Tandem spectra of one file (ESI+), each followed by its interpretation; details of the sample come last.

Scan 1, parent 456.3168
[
m_z:59.050, intensity:43, annotation:C3H7O+;
m_z:103.076, intensity:12, annotation:C5H11O2+;
m_z:117.091, intensity:9, annotation:C6H13O2+;
m_z:131.070, intensity:100, annotation:C6H11O3+;
m_z:189.113, intensity:5, annotation:C9H17O4+
]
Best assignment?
Likely formula C21H42O9 ([M+NH4]+, ion C21H46NO9+). Estimated probability 0.99. It comes off at 378 s.
Chance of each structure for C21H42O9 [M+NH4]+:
CC(O)COC(C)COC(C)COC(C)COC(C)COC(C)COC(C)C(=O)O (in silico) (0.15)
CC(O)COC(C)COC(C)COC(C)COC(C)COC(C)COCCC(=O)O (0.05)
not listed (0.80)

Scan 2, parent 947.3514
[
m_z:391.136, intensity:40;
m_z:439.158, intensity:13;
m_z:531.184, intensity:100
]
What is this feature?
Unknown. It comes off at 381 s.

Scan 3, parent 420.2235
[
m_z:81.070, intensity:100, annotation:C6H9+;
m_z:85.029, intensity:7, annotation:C4H5O2+;
m_z:95.086, intensity:16, annotation:C7H11+;
m_z:97.029, intensity:5, annotation:C5H5O2+;
m_z:105.019, intensity:11, annotation:C3H5O4+;
m_z:127.039, intensity:13, annotation:C6H7O3+;
m_z:137.132, intensity:36, annotation:C10H17+;
m_z:145.050, intensity:12, annotation:C6H9O4+;
m_z:231.050, intensity:5, annotation:C9H11O7+ (C10H23NO2 lost)
]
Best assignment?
Likely formula C19H30O9 ([M+NH4]+, ion C19H34NO9+). Estimated probability 0.98. It comes off at 374 s.
Chance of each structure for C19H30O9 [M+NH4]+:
C=CC(C)(CCC=C(C)C)OC1OC(COC(=O)CC(=O)O)C(O)C(O)C1O (0.44)
CC(C)=CCCC(C)=CCOC1OC(COC(=O)CC(=O)O)C(O)C(O)C1O (0.33)
not listed (0.23)

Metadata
Sample origin: Citrus limonia
Acquired on: Orbitrap Fusion
Run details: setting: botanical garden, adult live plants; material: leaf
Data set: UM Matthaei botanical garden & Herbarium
